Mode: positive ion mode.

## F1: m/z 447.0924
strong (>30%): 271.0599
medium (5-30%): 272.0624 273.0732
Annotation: Ion C21H19O11+, likely [M+H]+ of C21H18O11; structure open. Estimated probability 0.98. Eluted at 3.3 min.
Candidates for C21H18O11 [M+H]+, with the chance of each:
O=C(O)C1OC(Oc2cc(O)c3c(=O)c(-c4ccc(O)cc4)coc3c2)C(O)C(O)C1O 16%
none of these 84%
Assigned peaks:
271.0599 = C15H11O5+

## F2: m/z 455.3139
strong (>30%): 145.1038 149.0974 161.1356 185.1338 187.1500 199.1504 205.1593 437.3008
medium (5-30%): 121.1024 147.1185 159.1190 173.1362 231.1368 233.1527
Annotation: The ion is C29H43O4+. Estimated probability 1.00. Eluted at 6.2 min.
Assigned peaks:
233.1527 = C15H21O2+
231.1368 = C15H19O2+
205.1593 = C14H21O+
199.1504 = C15H19+
187.1500 = C14H19+
185.1338 = C14H17+
149.0974 = C10H13O+
147.1185 = C11H15+
121.1024 = C9H13+

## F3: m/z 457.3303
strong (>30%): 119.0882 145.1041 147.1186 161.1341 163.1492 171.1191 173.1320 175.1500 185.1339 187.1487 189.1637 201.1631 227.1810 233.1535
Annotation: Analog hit: a known compound | CC(CCC(=O)O)C1CCC2C3C(O)C(C)C4CC(O)CCC4(C)C3CC(O)C12C | [M+H-2H2O]+ | delta +70.0419 | +C4H6O. That gives C29H45O4+. The formula is firmer than the structure. Eluted at 4.9 min.
Assigned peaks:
227.1810 = C17H23+
201.1631 = C15H21+
189.1637 = C14H21+
187.1487 = C14H19+
185.1339 = C14H17+
175.1500 = C13H19+
173.1320 = C13H17+
161.1341 = C12H17+
147.1186 = C11H15+

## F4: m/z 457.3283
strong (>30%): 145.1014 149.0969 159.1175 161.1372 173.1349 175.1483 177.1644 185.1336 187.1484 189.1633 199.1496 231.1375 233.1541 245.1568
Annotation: Ion C29H45O4+, likely [M+H]+ of C29H44O4; structure open. Estimated probability 0.83. Eluted at 6.1 min.
Candidates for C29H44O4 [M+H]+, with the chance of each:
30-Norhederagenin, C=C1CCC2(C(=O)O)CCC3(C)C(=CCC4C5(C)CCC(O)C(C)(CO)C5CCC43C)C2C1 11%
CC(C)=CCCC1=C2C(CC3(C)C2CC(O)C2C4(C)CCC(O)C(C)C4CCC23C)OC1=O 4%
none of these 85%
Assigned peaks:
233.1541 = C15H21O2+
231.1375 = C15H19O2+
199.1496 = C15H19+
189.1633 = C14H21+
187.1484 = C14H19+
185.1336 = C14H17+
177.1644 = C13H21+
175.1483 = C13H19+
159.1175 = C12H15+
149.0969 = C10H13O+
145.1014 = C11H13+

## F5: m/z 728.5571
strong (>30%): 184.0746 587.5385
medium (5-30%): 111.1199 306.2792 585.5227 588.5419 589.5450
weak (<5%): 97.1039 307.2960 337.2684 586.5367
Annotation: The ion is C41H79NO7P+. Likely class: Glycerophospholipids. Estimated probability 0.98. Eluted at 8.4 min.
Assigned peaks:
587.5385 = C39H71O3+
586.5367 = C35H73NO3P+
306.2792 = C20H36NO+
184.0746 = C5H15NO4P+

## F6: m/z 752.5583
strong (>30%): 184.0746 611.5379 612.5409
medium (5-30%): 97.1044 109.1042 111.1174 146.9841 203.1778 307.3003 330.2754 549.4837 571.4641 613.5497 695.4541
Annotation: The ion is C43H79NO7P+. Estimated probability 0.97. Eluted at 8.1 min.
Assigned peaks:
611.5379 = C41H71O3+
307.3003 = C21H39O+
184.0746 = C5H15NO4P+
146.9841 = C4H4O4P+
111.1174 = C8H15+

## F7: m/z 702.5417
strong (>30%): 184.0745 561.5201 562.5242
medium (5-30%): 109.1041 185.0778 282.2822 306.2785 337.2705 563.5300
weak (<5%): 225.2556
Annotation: The ion is C39H77NO7P+. Estimated probability 0.99. Eluted at 8.3 min.
Assigned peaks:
306.2785 = C20H36NO+
282.2822 = C18H36NO+
184.0745 = C5H15NO4P+

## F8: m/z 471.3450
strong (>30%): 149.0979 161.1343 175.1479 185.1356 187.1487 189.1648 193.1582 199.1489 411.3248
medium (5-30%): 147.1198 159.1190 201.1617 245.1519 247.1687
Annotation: The ion is C30H47O4+. Estimated probability 0.99. Eluted at 6.7 min.
Assigned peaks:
411.3248 = C28H43O2+
247.1687 = C16H23O2+
199.1489 = C15H19+
193.1582 = C13H21O+
189.1648 = C14H21+
187.1487 = C14H19+
175.1479 = C13H19+
161.1343 = C12H17+
149.0979 = C10H13O+

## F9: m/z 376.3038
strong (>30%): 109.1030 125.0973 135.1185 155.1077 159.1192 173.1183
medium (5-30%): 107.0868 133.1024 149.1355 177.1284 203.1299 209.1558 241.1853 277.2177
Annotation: Ion C20H42NO5+, likely [M+NH4]+ of C20H38O5; structure open. Estimated probability 0.92. Eluted at 5.6 min.
Assigned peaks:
277.2177 = C18H29O2+
203.1299 = C10H19O4+
177.1284 = C12H17O+
173.1183 = C9H17O3+
155.1077 = C9H15O2+
135.1185 = C10H15+
133.1024 = C10H13+
125.0973 = C8H13O+
107.0868 = C8H11+

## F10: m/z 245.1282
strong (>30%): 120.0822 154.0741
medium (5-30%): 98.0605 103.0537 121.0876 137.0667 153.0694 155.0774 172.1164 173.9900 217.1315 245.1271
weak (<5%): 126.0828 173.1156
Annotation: The ion is C14H17N2O2+. Estimated probability 1.00. Eluted at 3.1 min.
Assigned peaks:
245.1271 = precursor
153.0694 = C12H9+
120.0822 = C8H10N+
103.0537 = C8H7+
98.0605 = C5H8NO+

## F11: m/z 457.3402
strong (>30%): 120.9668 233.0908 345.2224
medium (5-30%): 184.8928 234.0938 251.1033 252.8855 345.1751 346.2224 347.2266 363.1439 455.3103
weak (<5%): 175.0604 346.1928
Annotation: C24H51O4P, seen as [M+Na]+. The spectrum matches Tris(2-ethylhexyl)phosphate, CCCCC(CC)COP(=O)(OCC(CC)CCCC)OCC(CC)CCCC (MSI level 2). A positional isomer or stereoisomer could give the same spectrum. Eluted at 8.7 min.
Assigned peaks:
233.0908 = C8H19NaO4P+

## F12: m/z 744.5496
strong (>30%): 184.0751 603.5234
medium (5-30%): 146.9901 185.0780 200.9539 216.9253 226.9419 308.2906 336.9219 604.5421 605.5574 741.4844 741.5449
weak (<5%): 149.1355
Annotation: The ion is C41H79NO8P+. Estimated probability 0.98. Eluted at 8.9 min.
Assigned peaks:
604.5421 = C35H75NO4P+

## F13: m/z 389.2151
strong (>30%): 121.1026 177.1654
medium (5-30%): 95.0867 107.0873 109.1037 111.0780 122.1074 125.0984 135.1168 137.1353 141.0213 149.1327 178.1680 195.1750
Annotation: The ion is C19H33O8+. Estimated probability 1.00. Eluted at 3.4 min.
Assigned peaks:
195.1750 = C13H23O+
177.1654 = C13H21+
149.1327 = C11H17+
135.1168 = C10H15+
121.1026 = C9H13+
95.0867 = C7H11+

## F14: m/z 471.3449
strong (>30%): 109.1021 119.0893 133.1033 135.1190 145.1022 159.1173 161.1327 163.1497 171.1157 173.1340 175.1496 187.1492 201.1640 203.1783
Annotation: Ion C30H47O4+, likely [M+H]+ of C30H46O4; structure open. Estimated probability 0.92. Eluted at 5.2 min.
Assigned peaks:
203.1783 = C15H23+
201.1640 = C15H21+
187.1492 = C14H19+
175.1496 = C13H19+
173.1340 = C13H17+
163.1497 = C12H19+
161.1327 = C12H17+
159.1173 = C12H15+
145.1022 = C11H13+
109.1021 = C8H13+

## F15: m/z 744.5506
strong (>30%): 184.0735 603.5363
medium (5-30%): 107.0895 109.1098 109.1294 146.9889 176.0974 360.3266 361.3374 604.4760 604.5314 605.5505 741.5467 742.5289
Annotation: The ion is C41H79NO8P+. Estimated probability 0.96. Eluted at 9.2 min.
Assigned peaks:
605.5505 = C39H73O4+
604.5314 = C38H70NO4+
603.5363 = C39H71O4+
360.3266 = C24H42NO+
184.0735 = C5H15NO4P+

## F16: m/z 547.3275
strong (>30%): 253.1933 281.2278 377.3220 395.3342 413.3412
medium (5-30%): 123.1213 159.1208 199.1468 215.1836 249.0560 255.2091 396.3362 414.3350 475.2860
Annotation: Ion C28H51O8S+, likely [M+H]+ of C28H50O8S; structure open. Estimated probability 0.93. Eluted at 5.2 min.
Assigned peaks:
475.2860 = C28H43O4S+
395.3342 = C25H47OS+
377.3220 = C25H45S+
281.2278 = C21H29+
215.1836 = C13H27S+
159.1208 = C9H19S+

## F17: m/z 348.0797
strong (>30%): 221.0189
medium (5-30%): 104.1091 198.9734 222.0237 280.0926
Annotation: Ion C16H15FN3O3S+; neutral C16H14FN3O3S, RDBE 11; structure open. Eluted at 0.3 min.

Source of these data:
Source given for the study: animalia
MS platform: maXis
Preparation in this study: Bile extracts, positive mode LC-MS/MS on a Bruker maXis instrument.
Material: gallbladder
Method: positive mode LC-MS/MS, maXis
Data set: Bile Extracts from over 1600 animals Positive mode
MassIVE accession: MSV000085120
